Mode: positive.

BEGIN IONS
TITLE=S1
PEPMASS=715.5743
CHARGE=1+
60.082 4 C3H10N+
73.029 4
86.097 13 C5H12N+
125.000 12 C2H6O4P+
184.073 100 C5H15NO4P+
715.568 5 precursor
END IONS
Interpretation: Level 3: SM 35:2;O2 | C40H79N2O6P | [M+H]+. Sum composition; the individual chains are not resolved. Eluted at 12.8 min.

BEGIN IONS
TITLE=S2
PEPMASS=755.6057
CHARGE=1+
60.082 3
86.097 23 C5H12N+
125.000 11 C2H6O4P+
146.982 15
184.073 100 C5H15NO4P+
END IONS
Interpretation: Lipid SM 38:3;O2 (C43H83N2O6P, [M+H]+); chains and positions are not fixed. Confidence 0.96. Eluted at 13.8 min.

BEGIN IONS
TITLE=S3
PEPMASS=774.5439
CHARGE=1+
60.082 4
86.097 18 C5H12N+
125.000 10 C2H6O4P+
184.073 100 C5H15NO4P+
185.077 15
385.273 9 C18H42O6P+
390.277 4
END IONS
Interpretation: The ion is C45H77NO7P+. Confidence 0.98. Eluted at 14.5 min.

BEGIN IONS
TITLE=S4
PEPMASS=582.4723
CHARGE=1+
57.071 4
62.061 3
67.055 4 C5H7+
71.086 4 C5H11+
73.029 3
81.071 22 C6H9+
84.081 11 C5H10N+
89.060 4
92.021 8
102.092 55 C5H12NO+
123.117 30 C9H15+
155.010 9
311.294 59 C20H39O2+
341.305 6 C21H41O3+
368.352 99 C23H46NO2+
369.355 9
582.472 100 precursor
END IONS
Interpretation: The ion is C34H64NO6+. Confidence 0.93. Eluted at 13.5 min.

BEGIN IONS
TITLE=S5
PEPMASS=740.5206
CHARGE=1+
67.055 23 C5H7+
69.070 6 C5H9+
79.055 7 C6H7+
81.071 33 C6H9+
83.086 5 C6H11+
86.097 18 C5H12N+
91.055 5 C7H7+
93.070 8 C7H9+
95.086 25 C7H11+
107.086 4
109.101 10 C8H13+
121.101 5 C9H13+
123.117 6 C9H15+
125.000 8 C2H6O4P+
133.101 4 C10H13+
184.073 100 C5H15NO4P+
263.235 4
306.279 4 C20H36NO+
599.503 71 C39H67O4+
600.505 16
END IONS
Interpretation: The ion is C41H75NO8P+. Confidence 1.00. Eluted at 13.0 min.

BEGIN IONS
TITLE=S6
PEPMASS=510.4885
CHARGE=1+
57.071 17 C4H9+
71.086 22 C5H11+
82.066 7 C5H8N+
85.102 15 C6H13+
92.020 13
95.086 3
101.060 4 C5H9O2+
111.044 4 C6H7O2+
129.055 11 C6H9O3+
224.237 9 C15H30N+
236.237 100 C16H30N+
237.241 4
254.248 8 C16H32NO+
264.268 20
311.258 8 C19H35O3+
469.328 9
492.477 28 C32H62NO2+ (H2O lost)
END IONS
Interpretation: C32H64NO3+; most likely C32H63NO3 as [M+H]+. No structure assigned. Confidence 0.97. Eluted at 13.9 min.

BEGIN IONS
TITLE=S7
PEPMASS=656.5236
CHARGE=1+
67.055 39 C5H7+
69.071 20 C5H9+
73.029 13 C3H5O2+
79.055 14 C6H7+
81.071 50 C6H9+
83.086 6 C6H11+
91.055 19 C7H7+
93.070 19 C7H9+
95.086 39 C7H11+
105.070 17 C8H9+
107.086 11 C8H11+
109.101 14 C8H13+
117.070 7 C9H9+
119.086 17 C9H11+
121.101 17 C9H13+
123.117 6 C9H15+
131.085 12 C10H11+
133.101 13 C10H13+
135.116 5 C10H15+
145.101 6 C11H13+
147.117 10 C11H15+
157.101 10 C12H13+
201.164 13 C15H21+
267.209 10
285.221 13 C20H29O+
335.257 13
337.274 100 C21H37O3+
359.257 12
END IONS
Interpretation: C41H70NO5+; most likely C41H66O5 as [M+NH4]+. No structure assigned. Class: Glycerolipids. Confidence 0.96. Eluted at 14.3 min.

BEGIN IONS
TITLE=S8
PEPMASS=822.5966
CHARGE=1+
60.082 4
86.097 22 C5H12N+
125.000 11 C2H6O4P+
184.073 100 C5H15NO4P+
185.077 10
186.078 6 C8H12NO4+
822.603 8 precursor
END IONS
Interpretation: Tentative composition C47H85NO8P+. Eluted at 14.3 min.

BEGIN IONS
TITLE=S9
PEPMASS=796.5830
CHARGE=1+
60.082 5 C3H10N+
86.097 31 C5H12N+
92.021 8
125.000 10 C2H6O4P+
139.015 13 C3H8O4P+
184.073 100 C5H15NO4P+
185.077 4
198.089 53 C6H17NO4P+
796.594 14 precursor
END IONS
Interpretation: The ion is C45H83NO8P+. Class: Glycerophospholipids. Confidence 0.98. Eluted at 13.8 min.

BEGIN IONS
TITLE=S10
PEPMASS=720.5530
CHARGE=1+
60.082 3
86.097 17 C5H12N+
125.000 9 C2H6O4P+
184.073 100 C5H15NO4P+
720.553 10 precursor
END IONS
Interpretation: Fragments are those of a phosphatidylcholine. Mass fits PC 31:0, C39H78NO8P, as [M+H]+. Only the total of carbons and double bonds is known. Eluted at 14.3 min.

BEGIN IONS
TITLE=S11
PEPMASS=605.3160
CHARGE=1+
57.071 42 C4H9+ from *C(C)(C)C
91.055 4 C7H7+
141.070 7 C11H9+
143.085 5 C11H11+
147.020 12 C5H8O3P+
147.117 24 C11H15+
159.021 7 C6H8O3P+
159.080 15 C11H11O+
165.031 4
193.041 6
197.132 5 C15H17+
205.042 6
211.053 4 C10H12O3P+
213.163 8
215.143 21 C15H19O+
223.052 67 C11H12O3P+
225.067 5
241.062 13
243.174 8
271.205 32
279.114 100 C15H20O3P+
280.118 5
297.125 13
335.177 48 C12H33O6P2+
343.086 8 C15H21O5P2+
361.097 6 C15H23O6P2+
549.253 4
605.315 87 precursor
END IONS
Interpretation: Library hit: Bis (2,4-di-tert-butylphenyl) pentaerythritol diphosphite; C33H50O6P2; [M+H]+; CC(C)(C)c1ccc(OP2OCC3(CO2)COP(Oc2ccc(C(C)(C)C)cc2C(C)(C)C)OC3)c(C(C)(C)C)c1. Eluted at 14.2 min.

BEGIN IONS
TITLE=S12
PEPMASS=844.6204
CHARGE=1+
60.082 4 C3H10N+
86.097 20 C5H12N+
125.000 11 C2H6O4P+
184.073 100 C5H15NO4P+
844.620 7 precursor
END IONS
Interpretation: ether phosphatidylcholine; PC O-42:8; C50H86NO7P; [M+H]+. Sum composition; the individual chains are not resolved. Eluted at 14.4 min.

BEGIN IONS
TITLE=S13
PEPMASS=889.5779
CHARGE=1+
67.055 16 C5H7+
69.071 8 C5H9+
69.951 4
71.086 14 C5H11+
79.055 10 C6H7+
81.071 19 C6H9+
83.086 7 C6H11+
85.102 9 C6H13+
91.055 7 C7H7+
93.070 17 C7H9+
95.086 23 C7H11+
97.102 6 C7H13+
105.070 3
107.086 9 C8H11+
109.102 9 C8H13+
121.101 7 C9H13+
123.117 4
131.086 3
135.117 3
163.148 4 C12H19+
341.305 5 C21H41O3+
629.550 100 C41H73O4+
630.553 16
END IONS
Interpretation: C47H86O13P+; most likely C47H85O13P as [M+H]+. No structure assigned. Class: Glycerophospholipids. Confidence 0.97. Eluted at 14.3 min.

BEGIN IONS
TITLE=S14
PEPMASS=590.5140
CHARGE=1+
67.055 62 C5H7+
69.071 26 C5H9+
79.055 12 C6H7+
81.070 100 C6H9+
83.086 12 C6H11+
92.018 7
92.024 13
93.070 25 C7H9+
95.086 98 C7H11+
97.102 13 C7H13+
107.086 19 C8H11+
109.101 34 C8H13+
119.086 11 C9H11+
121.101 14 C9H13+
123.117 12 C9H15+
131.086 10 C10H11+
135.117 10 C10H15+
137.132 20 C10H17+
145.101 6 C11H13+
149.132 12 C11H17+
161.132 6 C12H17+
173.133 13 C13H17+
255.232 19 C16H31O2+
279.232 62 C18H31O2+
293.247 37
309.325 14
573.487 38 C37H65O4+ (NH3 lost)
574.493 5
END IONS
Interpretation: C37H68NO4+; most likely C37H64O4 as [M+NH4]+. No structure assigned. Confidence 0.87. Eluted at 14.4 min.

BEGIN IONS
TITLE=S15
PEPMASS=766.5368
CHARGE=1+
57.071 4 C4H9+
60.082 3
67.055 12 C5H7+
69.071 10 C5H9+
71.086 4
79.055 9 C6H7+
81.070 12 C6H9+
83.086 7 C6H11+
86.097 17 C5H12N+
91.055 12 C7H7+
93.070 9 C7H9+
95.086 14 C7H11+
97.102 5 C7H13+
105.070 8 C8H9+
107.086 4 C8H11+
109.101 6 C8H13+
117.070 3
119.086 6 C9H11+
121.101 6 C9H13+
125.000 10 C2H6O4P+
131.086 4
133.101 4 C10H13+
135.117 3
184.073 100 C5H15NO4P+
339.289 12 C21H39O3+
625.519 63
626.523 10
END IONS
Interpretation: The ion is C43H77NO8P+. Class: Glycerophospholipids. Confidence 0.98. Eluted at 14.3 min.

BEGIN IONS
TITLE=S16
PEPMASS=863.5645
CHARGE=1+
67.055 25 C5H7+
67.060 4
69.071 10 C5H9+
71.086 17 C5H11+
79.055 6 C6H7+
81.070 35 C6H9+
83.086 9 C6H11+
85.102 9 C6H13+
91.055 4
93.070 8 C7H9+
95.086 30 C7H11+
97.102 7 C7H13+
107.086 4
109.101 13 C8H13+
111.117 3
121.101 4 C9H13+
123.117 6 C9H15+
137.132 3
184.073 12 C9H12O4+•
341.306 3
603.534 100 C39H71O4+
604.537 17
END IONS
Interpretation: C45H84O13P+; most likely C45H83O13P as [M+H]+. No structure assigned. Class: Glycerophospholipids. Confidence 0.95. Eluted at 13.9 min.

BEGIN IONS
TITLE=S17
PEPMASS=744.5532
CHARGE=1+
60.082 3
86.097 18 C5H12N+
125.000 9 C2H6O4P+
184.073 100 C5H15NO4P+
744.553 11 precursor
END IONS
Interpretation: The ion is C41H79NO8P+. Confidence 0.99. Eluted at 12.8 min.

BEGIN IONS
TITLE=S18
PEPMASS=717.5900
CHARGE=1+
86.097 13 C5H12N+
125.000 8 C2H6O4P+
184.073 100 C5H15NO4P+
480.550 10 C33H70N+
481.553 5
717.590 5 precursor
END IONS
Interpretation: SM 35:1;O2, C40H81N2O6P, [M+H]+; sphingomyelin by its class-specific fragments. Eluted at 14.2 min.

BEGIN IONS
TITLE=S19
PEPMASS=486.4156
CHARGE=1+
55.055 6 C4H7+
75.045 24 C3H7O2+
85.065 100 C5H9O+
113.096 10 C7H13O+
410.398 8
486.416 33 precursor
END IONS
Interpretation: Tentative composition C28H56NO5+. Confidence 0.60. Eluted at 14.3 min.

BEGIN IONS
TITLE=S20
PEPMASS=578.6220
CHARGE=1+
55.055 2 C4H7+
57.071 5 C4H9+
67.055 4 C5H7+
69.071 6 C5H9+
71.086 4 C5H11+
79.055 1 C6H7+
81.071 8 C6H9+
82.074 1
83.086 4 C6H11+
85.102 3 C6H13+
92.022 6
93.070 1 C7H9+
95.086 7 C7H11+
97.101 1 C7H13+
107.085 1 C8H11+
109.102 3 C8H13+
111.117 1 C8H15+
121.101 1 C9H13+
123.117 1 C9H15+
135.117 1 C10H15+
158.859 1
169.190 1
298.310 3 C19H40NO+
312.362 1
344.749 1
362.813 1
507.030 1
578.622 100 precursor
END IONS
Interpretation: The ion is C39H80NO+. Confidence 0.96. Eluted at 13.4 min.
Candidates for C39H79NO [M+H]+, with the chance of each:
- nonatriacontanamide, CCCCCCCCCCCCCCCCCCCCCCCCCCCCCCCCCCCCCCC(N)=O 30%
- something else 70%

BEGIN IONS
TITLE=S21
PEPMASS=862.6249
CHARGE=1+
82.066 6 C5H8N+
252.268 10 C17H34N+
264.268 100
265.272 7
282.279 11 C18H36NO+
502.498 4 C34H64NO+
520.509 28 C34H66NO2+
521.512 4
844.614 8
END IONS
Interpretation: Lipid Hex2Cer 18:1;O2/16:0 (C46H87NO13, [M+H]+), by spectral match. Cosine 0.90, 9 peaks. Eluted at 13.4 min.

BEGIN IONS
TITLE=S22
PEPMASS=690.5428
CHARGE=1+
86.097 17 C5H12N+
125.000 9 C2H6O4P+
184.073 100 C5H15NO4P+
690.543 12 precursor
END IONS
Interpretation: Lipid: PC O-30:1 (C38H76NO7P, [M+H]+). Only the total of carbons and double bonds is known. Eluted at 14.3 min.

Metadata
Organism: Homo sapiens
MS platform: Q-Exactive MS
Study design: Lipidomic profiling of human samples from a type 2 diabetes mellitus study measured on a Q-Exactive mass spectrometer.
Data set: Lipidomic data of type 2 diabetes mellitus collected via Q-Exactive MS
Keywords: metabolomics
